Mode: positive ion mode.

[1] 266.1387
136.0757 100 C8H10NO+ loss of C6H10O3
196.0968 30 C10H14NO3+ loss of C4H6O
179.0702 24 C10H11O3+ loss of C4H9NO
206.1175 17 C12H16NO2+ loss of C2H4O2
137.0597 17 C8H9O2+ loss of C6H11NO2
119.0494 10 C8H7O+ loss of C6H13NO3
91.0547 5 C7H7+ loss of C7H13NO4
147.0441 5 C9H7O2+ loss of C5H13NO2
120.0810 4 C8H10N+ loss of C6H10O4
248.0914 4
105.0703 3
-> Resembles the [M+H]+ spectrum of 3-hydroxypentanoyl tyrosine (CCC(O)CC(=O)NC(Cc1ccc(O)cc1)C(=O)O, m/z 282.1336); the precursor differs by -O. Ion C14H20NO4+, neutral C14H19NO4. Reads as one oxygen fewer (a deoxy form). Retention time: 9.2 min.

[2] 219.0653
177.0183 100 C9H5O4+ loss of C3H6
193.0498 74 C10H9O4+ loss of C2H2
161.0597 44 C10H9O2+ loss of C2H2O2
121.0287 42 C7H5O2+ loss of C5H6O2
147.0442 38 C9H7O2+ loss of C3H4O2
105.0703 32 C8H9+ loss of C4H2O4
137.0599 30 C8H9O2+ loss of C4H2O2
133.0650 27 C9H9O+ loss of C3H2O3
165.0548 25 C9H9O3+ loss of C3H2O
91.0547 24 C7H7+ loss of C5H4O4
175.0753 22 C11H11O2+ loss of CO2
131.0493 19 C9H7O+ loss of C3H4O3
119.0494 18 C8H7O+ loss of C4H4O3
163.0754 18 C10H11O2+ loss of C2O2
119.0858 17 C9H11+ loss of C3O4
123.0443 17 C7H7O2+ loss of C5H4O2
189.0541 16 C11H9O3+ loss of CH2O
95.0496 16 C6H7O+ loss of C6H4O3
79.0549 15 C6H7+ loss of C6H4O4
161.1326 15
117.0701 15 C9H9+ loss of C3H2O4
145.0649 14 C10H9O+ loss of C2H2O3
-> Composition C12H11O4+; not identified further. Retention time: 9.2 min.

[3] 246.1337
115.0393 100 C5H7O3+ loss of C6H13NO2
86.0970 41 C5H12N+ loss of C6H8O5
100.0397 25 C4H6NO2+ loss of C7H14O3
87.0446 25 C4H7O2+ loss of C7H13NO3
168.1019 19 C9H14NO2+ loss of C2H6O3
200.1280 18 C10H18NO3+ loss of CH2O2
214.1073 15 C10H16NO4+ loss of CH4O
186.0913 9
154.0860 8 C8H12NO2+ loss of C3H8O3
160.0757 7 C10H10NO+ loss of CH10O4
121.0843 7
120.0810 7 C8H10N+ loss of C3H10O5
162.0760 7 C6H12NO4+ loss of C5H8O
228.1034 7
102.0553 6 C4H8NO2+ loss of C7H12O3
70.0658 6 C4H8N+ loss of C7H12O5
182.0815 5 C9H12NO3+ loss of C2H8O2
132.1020 5 C6H14NO2+ loss of C5H6O3
246.1308 5
84.0450 4 C4H6NO+ loss of C7H14O4
98.0605 4 C5H8NO+ loss of C6H12O4
72.0815 3
-> C11H20NO5+; most likely C11H19NO5 as [M+H]+. No structure assigned. Retention time: 9.2 min.
Candidates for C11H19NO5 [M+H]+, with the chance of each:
0.10 2-[(4-methoxy-4-oxobutanoyl)amino]-3-methylpentanoic acid, CCC(C)C(NC(=O)CCC(=O)OC)C(=O)O
0.90 not listed

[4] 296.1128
120.0811 100 C8H10N+ loss of C6H8O6
153.1107 27
152.1070 19 C9H14NO+ loss of C5H4O5
235.0602 18 C12H11O5+ loss of C2H7NO
103.0394 17 C4H7O3+ loss of C10H11NO3
190.0862 17 C11H12NO2+ loss of C3H6O4
166.0862 17 C9H12NO2+ loss of C5H6O4
136.0758 16 C8H10NO+ loss of C6H8O5
250.1066 15
111.0557 14
163.0389 11 C9H7O3+ loss of C5H11NO3
193.0495 11 C10H9O4+ loss of C4H9NO2
236.1271 10
86.0970 10 C5H12N+
279.1340 10
191.0340 10 C10H7O4+ loss of C4H11NO2
137.0599 9 C8H9O2+ loss of C6H9NO4
236.0903 8
70.0659 8 C4H8N+
218.0807 8
137.0711 8
116.0708 7 C5H10NO2+ loss of C9H8O4
-> C14H18NO6+; most likely C14H17NO6 as [M+H]+. No structure assigned. Retention time: 9.2 min.

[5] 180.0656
80.0500 100 C5H6N+ loss of C4H4O3
122.0602 88 C7H8NO+ loss of C2H2O2
136.1120 77
150.0185 46 C7H4NO3+ loss of C2H6
154.1225 45
108.0447 39 C6H6NO+ loss of C3H4O2
124.0394 32 C6H6NO2+ loss of C3H4O
96.0448 31 C5H6NO+ loss of C4H4O2
164.0164 19
136.0756 17 C8H10NO+ loss of CO2
136.0392 15 C7H6NO2+ loss of C2H4O
100.0396 14 C4H6NO2+ loss of C5H4O
94.0655 14 C6H8N+ loss of C3H2O3
154.0865 12
167.0034 10
72.0814 9
95.0495 8 C6H7O+ loss of C3H3NO2
98.0604 8 C5H8NO+ loss of C4H2O2
140.0704 7
108.0811 5 C7H10N+ loss of C2O3
70.0658 5
111.0443 5 C6H7O2+ loss of C3H3NO
-> Composition C9H10NO3+; not identified further. Retention time: 9.3 min.

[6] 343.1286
311.1024 100 C17H15N2O4+ loss of CH4O
283.1076 41 C16H15N2O3+ loss of C2H4O2
86.0969 18 C5H12N+
343.1245 16
116.0709 13 C5H10NO2+
265.0971 13 C16H13N2O2+ loss of C2H6O3
70.0658 11 C4H8N+
184.0966 8 C9H14NO3+ loss of C9H5NO2
83.0497 7 C5H7O+
212.1111 6
235.0863 6 C15H11N2O+ loss of C3H8O4
206.0837 6
222.0785 6
115.0392 5 C5H7O3+
221.0708 5 C14H9N2O+ loss of C4H10O4
87.1002 5
293.0919 5 C17H13N2O3+ loss of CH6O2
141.1022 4 C7H13N2O+
101.0601 4
211.1073 4
247.0865 4
261.1272 4
-> C18H19N2O5+; most likely C18H18N2O5 as [M+H]+. No structure assigned. Retention time: 9.3 min.

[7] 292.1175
177.0546 100 C10H9O3+ loss of C5H9NO2
145.0284 46 C9H5O2+ loss of C6H13NO3
292.1172 41 C15H18NO5+ precursor
250.1071 27 C13H16NO4+ loss of C2H2O
105.0702 14 C8H9+ loss of C7H9NO5
125.0234 14 C6H5O3+ loss of C9H13NO2
120.0810 14 C8H10N+ loss of C7H8O5
274.1070 12
246.1122 11 C14H16NO3+ loss of CH2O2
275.1103 10
232.0965 10 C13H14NO3+ loss of C2H4O2
153.0909 9 C9H13O2+ loss of C6H5NO3
117.0337 8 C8H5O+ loss of C7H13NO4
232.0661 5
218.0813 4 C12H12NO3+ loss of C3H6O2
91.0547 4 C7H7+
149.0597 4 C9H9O2+ loss of C6H9NO3
190.0858 4
260.0908 4
274.0735 4
239.1640 4
121.0650 3
-> C15H18NO5+; most likely C15H17NO5 as [M+H]+. No structure assigned. Retention time: 9.3 min.

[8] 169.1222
109.1015 100 C8H13+ loss of C2H4O2
133.1013 41 C10H13+ loss of 2 H2O
81.0705 34 C6H9+ loss of C4H8O2
107.0859 29 C8H11+ loss of C2H6O2
151.1118 26 C10H15O+ loss of H2O
105.0703 16 C8H9+ loss of C2H8O2
109.0651 15 C7H9O+ loss of C3H8O
169.1221 14 C10H17O2+ precursor
93.0704 12 C7H9+ loss of C3H8O2
123.1170 12 C9H15+ loss of CH2O2
91.0547 12 C7H7+ loss of C3H10O2
71.0498 10 C4H7O+ loss of C6H10O
79.0549 10 C6H7+ loss of C4H10O2
83.0497 9 C5H7O+ loss of C5H10O
111.0443 8 C6H7O2+ loss of C4H10
123.0806 8 C8H11O+ loss of C2H6O
85.0654 7 C5H9O+ loss of C5H8O
95.0860 7 C7H11+ loss of C3H6O2
121.0844 6
95.0496 5 C6H7O+ loss of C4H10O
151.0212 5
70.0658 4
-> C10H17O2+; most likely C10H16O2 as [M+H]+. No structure assigned. Retention time: 9.3 min.
Candidates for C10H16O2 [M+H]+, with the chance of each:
0.07 Jasmine lactone, CCC=CCC1CCCC(=O)O1
0.04 UNII-X12NB2ST6R, CCC=CCCC1CCC(=O)O1
0.89 not listed

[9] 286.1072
164.0706 100 C9H10NO2+ loss of C7H6O2
128.1071 74
86.0970 72
270.0772 36 C15H12NO4+ loss of CH4
270.1127 34
206.0812 27 C11H12NO3+ loss of C5H4O
242.1186 26 C15H16NO2+ loss of CO2
172.0756 25 C11H10NO+ loss of C5H6O3
228.1033 24 C14H14NO2+ loss of C2H2O2
188.0704 19 C11H10NO2+ loss of C5H6O2
129.1111 16
72.0815 16 C4H10N+
130.0652 15 C9H8N+ loss of C7H8O4
229.0849 15
146.0602 14 C9H8NO+ loss of C7H8O3
228.0669 14 C13H10NO3+ loss of C3H6O
159.0917 13
144.0809 12 C10H10N+ loss of C6H6O4
111.0445 12 C6H7O2+ loss of C10H9NO2
139.0406 12
218.1173 12
214.0874 11 C13H12NO2+ loss of C3H4O2
-> C16H16NO4+; most likely C16H15NO4 as [M+H]+. No structure assigned. Retention time: 9.3 min.

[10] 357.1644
116.0709 100 C5H10NO2+
70.0658 36 C4H8N+
214.1073 11 C10H16NO4+ loss of C6H9NO3
86.0970 9 C5H12N+
196.0968 6 C10H14NO3+ loss of C6H11NO4
168.1018 6 C9H14NO2+ loss of C7H11NO5
115.0393 5 C5H7O3+
154.0862 5 C8H12NO2+
182.0813 5 C9H12NO3+ loss of C7H13NO4
230.0790 4
100.0397 4
101.0238 4
-> C16H25N2O7+; most likely C16H24N2O7 as [M+H]+. No structure assigned. Retention time: 9.3 min.

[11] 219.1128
160.0757 100 C10H10NO+ loss of C2H5NO
202.0862 54 C12H12NO2+ loss of NH3
219.1135 52 C12H15N2O2+ precursor
84.0813 38 C5H10N+ loss of C7H5NO2
148.0393 38 C8H6NO2+ loss of C4H9N
191.1179 31 C11H15N2O+ loss of CO
120.0446 29 C7H6NO+ loss of C5H9NO
132.0808 16 C9H10N+ loss of C3H5NO2
163.0503 13 C8H7N2O2+ loss of C4H8
159.0916 12 C10H11N2+ loss of C2H4O2
191.0699 12
173.0596 11 C11H9O2+ loss of CH6N2
201.0541 11
163.0750 9 C10H11O2+ loss of C2H4N2
175.0752 9 C11H11O2+ loss of CH4N2
149.0710 8 C8H9N2O+ loss of C4H6O
170.0597 8 C11H8NO+ loss of CH7NO
177.0184 8
152.0342 8
145.0648 8 C10H9O+ loss of C2H6N2O
160.0522 7
91.0547 6 C7H7+ loss of C5H8N2O2
-> C12H15N2O2+; most likely C12H14N2O2 as [M+H]+. No structure assigned. Retention time: 9.4 min.
Candidates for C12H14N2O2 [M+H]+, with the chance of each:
0.15 2-(1H-indol-3-ylmethylamino)propanoic acid, CC(NCc1c[nH]c2ccccc12)C(=O)O
0.04 N-Acetylserotonin, CC(=O)NCCc1c[nH]c2ccc(O)cc12
0.81 not listed

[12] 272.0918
244.0968 100 C14H14NO3+ loss of CO
198.0914 88 C13H12NO+ loss of C2H2O3
226.0862 39 C14H12NO2+ loss of CH2O2
181.0648 26 C13H9O+ loss of C2H5NO3
213.0910 11 C14H13O2+ loss of CHNO2
196.0758 7 C13H10NO+ loss of C2H4O3
131.0492 7 C9H7O+ loss of C6H7NO3
183.0677 7
272.0917 6 C15H14NO4+ precursor
120.0446 5 C7H6NO+ loss of C8H8O3
80.0501 5 C5H6N+ loss of C10H8O4
138.0550 4
180.0808 4
-> Composition C15H14NO4+; not identified further. Retention time: 9.4 min.

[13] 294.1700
128.1071 100 C7H14NO+ loss of C9H10O3
146.1176 63 C7H16NO2+ loss of C9H8O2
86.0970 54 C5H12N+
72.0451 11 C3H6NO+
104.1074 7 C5H14NO+ loss of C11H10O3
294.1701 3 C16H24NO4+ precursor
131.0493 3
-> Composition C16H24NO4+; not identified further. Retention time: 9.5 min.

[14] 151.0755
111.0444 100 C6H7O2+ loss of C3H4
107.0859 69 C8H11+ loss of CO2
93.0704 60 C7H9+ loss of C2H2O2
79.0549 58 C6H7+ loss of C3H4O2
125.0600 57 C7H9O2+ loss of C2H2
109.0652 48 C7H9O+ loss of C2H2O
135.0442 48 C8H7O2+ loss of CH4
107.0496 47 C7H7O+ loss of C2H4O
125.0236 47
95.0497 44 C6H7O+ loss of C3H4O
83.0498 43 C5H7O+ loss of C4H4O
81.0705 41 C6H9+ loss of C3H2O2
111.0808 39
97.0653 35 C6H9O+ loss of C3H2O
135.1169 28
125.0963 25
121.0287 23 C7H5O2+ loss of C2H6
135.0807 23
109.1016 23
95.0860 22 C7H11+ loss of C2O2
91.0548 20 C7H7+ loss of C2H4O2
110.0361 19 C6H6O2+•
-> Composition C9H11O2+; not identified further. Retention time: 9.5 min.

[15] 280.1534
136.0758 100 C8H10NO+ loss of C7H12O3
196.0969 43 C10H14NO3+ loss of C5H8O
179.0703 33 C10H11O3+ loss of C5H11NO
137.0597 24 C8H9O2+ loss of C7H13NO2
119.0494 11 C8H7O+ loss of C7H15NO3
220.1329 8 C13H18NO2+ loss of C2H4O2
147.0441 8 C9H7O2+ loss of C6H15NO2
91.0547 6 C7H7+ loss of C8H15NO4
220.0666 5
146.0600 5
85.0654 5 C5H9O+ loss of C10H13NO3
280.1566 4 C15H22NO4+ precursor
86.0970 4
105.0703 4
120.0811 3
234.1108 3
-> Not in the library, but it fragments like 3-hydroxypentanoyl tyrosine (CCC(O)CC(=O)NC(Cc1ccc(O)cc1)C(=O)O) offset by -1.9793 = +CH2 -O. So [M+H]+ of C15H21NO4. The scaffold is a hypothesis. Retention time: 9.5 min.

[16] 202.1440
86.0970 100 C5H12N+ loss of C5H8O3
132.1021 21 C6H14NO2+ loss of C4H6O
72.0815 15 C4H10N+ loss of C6H10O3
156.1384 13 C9H18NO+ loss of CH2O2
184.0065 5
118.0866 4 C5H12NO2+ loss of C5H8O
71.0499 4
132.0116 4
160.0758 4
-> C10H20NO3+; most likely C10H19NO3 as [M+H]+. No structure assigned. Class: Carboxylic acids and derivatives. Retention time: 9.5 min.

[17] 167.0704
167.0703 100 C9H11O3+ precursor
93.0704 26 C7H9+ loss of C2H2O3
107.0859 20
123.1170 12
139.0754 12 C8H11O2+ loss of CO
121.0651 12 C8H9O+ loss of CH2O2
79.0548 10 C6H7+ loss of C3H4O3
121.0843 10
121.1013 9
81.0704 8 C6H9+ loss of C3H2O3
111.0807 7 C7H11O+ loss of C2O2
91.0547 7 C7H7+ loss of C2H4O3
107.0495 6 C7H7O+ loss of C2H4O2
95.0860 5 C7H11+ loss of C2O3
149.1325 5
95.0496 5 C6H7O+ loss of C3H4O2
97.0652 5 C6H9O+ loss of C3H2O2
139.0866 4
125.0599 4 C7H9O2+ loss of C2H2O
96.0165 3
149.0962 3
149.0598 3 C9H9O2+ loss of H2O
-> Composition C9H11O3+; not identified further. Retention time: 9.5 min.

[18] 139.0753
81.0705 100 C6H9+ loss of C2H2O2
95.0860 75 C7H11+ loss of CO2
95.0497 32 C6H7O+ loss of C2H4O
71.0498 32 C4H7O+ loss of C4H4O
81.0341 29 C5H5O+ loss of C3H6O
123.0807 29
109.0288 24 C6H5O2+ loss of C2H6
99.0445 23 C5H7O2+ loss of C3H4
79.0549 22 C6H7+ loss of C2H4O2
107.0258 21
113.0601 18 C6H9O2+ loss of C2H2
98.0205 15
99.0809 14
123.0444 13 C7H7O2+ loss of CH4
85.0654 12 C5H9O+ loss of C3H2O
94.0418 10 C6H6O+•
85.0291 8 C4H5O2+ loss of C4H6
97.0653 8 C6H9O+ loss of C2H2O
87.0446 7 C4H7O2+ loss of C4H4
113.0965 7
113.0060 7
109.0652 6 C7H9O+ loss of CH2O
-> Composition C8H11O2+; not identified further. Retention time: 9.6 min.

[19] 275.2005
275.2005 100 C18H27O2+ precursor
105.0703 78 C8H9+ loss of C10H18O2
133.1013 42 C10H13+ loss of C8H14O2
119.0858 34 C9H11+ loss of C9H16O2
91.0547 33 C7H7+ loss of C11H20O2
187.0390 30
147.1169 26 C11H15+ loss of C7H12O2
257.0443 25
81.0705 20 C6H9+ loss of C12H18O2
93.0704 18 C7H9+ loss of C11H18O2
79.0548 17 C6H7+ loss of C12H20O2
145.1012 16 C11H13+ loss of C7H14O2
107.0859 16 C8H11+ loss of C10H16O2
131.0856 16 C10H11+ loss of C8H16O2
261.0393 15
95.0860 14 C7H11+ loss of C11H16O2
257.1898 14 C18H25O+ loss of H2O
159.1169 11 C12H15+ loss of C6H12O2
215.0340 10
117.0702 10 C9H9+ loss of C9H18O2
120.0810 10
121.1014 9 C9H13+ loss of C9H14O2
-> Precursor ion composition C18H27O2+; no structure assigned. Retention time: 9.7 min.

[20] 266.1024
146.0600 100 C9H8NO+ loss of C4H8O4
206.0812 37 C11H12NO3+ loss of C2H4O2
120.0810 21 C8H10N+ loss of C5H6O5
118.0654 15 C8H8N+ loss of C5H8O5
220.0967 8 C12H14NO3+ loss of CH2O2
178.0862 7 C10H12NO2+ loss of C3H4O3
148.0756 5 C9H10NO+ loss of C4H6O4
147.0678 3
-> Composition C13H16NO5+; not identified further. Retention time: 9.7 min.

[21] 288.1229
260.1282 100 C15H18NO3+ loss of CO
101.0601 85 C5H9O2+ loss of C11H9NO2
228.1019 66 C14H14NO2+ loss of C2H4O2
288.1233 22 C16H18NO4+ precursor
260.1504 22
132.0656 19 C5H10NO3+ loss of C11H8O
200.1283 14
160.0757 13 C10H10NO+ loss of C6H8O3
174.0766 11 C7H12NO4+ loss of C9H6
162.0549 8 C9H8NO2+ loss of C7H10O2
158.1176 7
159.0679 7
242.1385 6
116.0708 5 C5H10NO2+ loss of C11H8O2
200.1073 5 C13H14NO+ loss of C3H4O3
172.0758 4 C11H10NO+ loss of C5H8O3
246.1334 4
186.0916 4
172.0605 4
170.0813 4
172.1122 4
85.0290 3
-> Composition C16H18NO4+; not identified further. Retention time: 9.7 min.

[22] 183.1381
109.1015 100 C8H13+ loss of C3H6O2
81.0705 56 C6H9+ loss of C5H10O2
133.1012 38 C10H13+ loss of CH6O2
107.0859 29 C8H11+ loss of C3H8O2
123.1170 28 C9H15+ loss of C2H4O2
151.1117 25 C10H15O+ loss of CH4O
105.0703 24 C8H9+ loss of C3H10O2
83.0497 16 C5H7O+ loss of C6H12O
91.0547 15 C7H7+ loss of C4H12O2
85.0653 13 C5H9O+ loss of C6H10O
111.0443 11 C6H7O2+ loss of C5H12
93.0703 11 C7H9+ loss of C4H10O2
79.0548 10 C6H7+ loss of C5H12O2
95.0496 7 C6H7O+ loss of C5H12O
95.0860 7 C7H11+ loss of C4H8O2
109.0651 7 C7H9O+ loss of C4H10O
183.1380 5 C11H19O2+ precursor
123.0807 5 C8H11O+ loss of C3H8O
71.0498 3 C4H7O+ loss of C7H12O
73.0654 3
-> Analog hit: 3-hydroxy-4-decenoic acid | CCCCCC=CC(O)CC(=O)O | [M+H-H2O]+ | delta +14.0157 | +CH2. That gives C11H19O2+. Likely change: one more CH2 (methylated form or homolog). The formula is firmer than the structure. Retention time: 9.8 min.

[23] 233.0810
191.0339 100 C10H7O4+ loss of C3H6
125.0235 97 C6H5O3+ loss of C7H8O
207.0652 79 C11H11O4+ loss of C2H2
135.0441 59 C8H7O2+ loss of C5H6O2
105.0702 47 C8H9+ loss of C5H4O4
193.0498 35 C10H9O4+ loss of C3H4
161.0597 30 C10H9O2+ loss of C3H4O2
179.0702 26 C10H11O3+ loss of C3H2O
133.0649 24 C9H9O+ loss of C4H4O3
175.0753 24 C11H11O2+ loss of C2H2O2
106.0736 21
97.0288 14 C5H5O2+ loss of C8H8O2
163.0389 13 C9H7O3+ loss of C4H6O
81.0341 12 C5H5O+ loss of C8H8O3
91.0547 11 C7H7+ loss of C6H6O4
137.0598 11 C8H9O2+ loss of C5H4O2
189.0548 11 C11H9O3+ loss of C2H4O
165.0546 11 C9H9O3+ loss of C4H4O
151.0754 10 C9H11O2+ loss of C4H2O2
79.0184 10 C5H3O+ loss of C8H10O3
79.0548 10 C6H7+ loss of C7H6O4
95.0496 9 C6H7O+ loss of C7H6O3
-> Composition C13H13O4+; not identified further. Retention time: 9.8 min.

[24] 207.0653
181.0495 100 C9H9O4+ loss of C2H2
149.1071 24
151.1118 20
177.1023 19
135.0441 18 C8H7O2+ loss of C3H4O2
125.0599 14 C7H9O2+ loss of C4H2O2
191.1428 13
149.0599 8 C9H9O2+ loss of C2H2O2
121.0651 8 C8H9O+ loss of C3H2O3
150.1152 8
107.0859 6 C8H11+ loss of C3O4
93.0704 6 C7H9+ loss of C4H2O4
91.0548 5 C7H7+ loss of C4H4O4
95.0496 5 C6H7O+ loss of C5H4O3
121.1014 4
95.0860 4
137.0598 4
81.0705 4
133.0649 4
79.0549 3
105.0703 3
135.0805 3
-> Composition C11H11O4+; not identified further. Retention time: 9.8 min.

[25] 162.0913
162.0913 100 C10H12NO+ precursor
134.0965 52 C9H12N+ loss of CO
120.0810 47 C8H10N+ loss of C2H2O
144.0808 45 C10H10N+ loss of H2O
106.0656 11 C7H8N+ loss of C3H4O
117.0701 9 C9H9+ loss of CH3NO
134.0600 9 C8H8NO+ loss of C2H4
91.0547 6 C7H7+ loss of C3H5NO
84.0450 6 C4H6NO+ loss of C6H6
118.0654 5 C8H8N+ loss of C2H4O
119.0732 5 C8H9N+•
93.0704 5 C7H9+ loss of C3H3NO
103.0546 4 C8H7+ loss of C2H5NO
132.0808 4 C9H10N+ loss of CH2O
94.0657 3 C6H8N+ loss of C4H4O
95.0497 3 C6H7O+ loss of C4H5N
79.0549 3 C6H7+ loss of C4H5NO
93.0341 3 C6H5O+ loss of C4H7N
116.0708 3
106.0735 3
115.0544 2 C9H7+ loss of CH5NO
105.0702 2 C8H9+ loss of C2H3NO
-> Composition C10H12NO+; not identified further. Retention time: 9.9 min.

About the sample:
Source given for the study: Streptomyces
Instrument: Q Exactive
Run details: genotype: wild type; extract: methanol
Project: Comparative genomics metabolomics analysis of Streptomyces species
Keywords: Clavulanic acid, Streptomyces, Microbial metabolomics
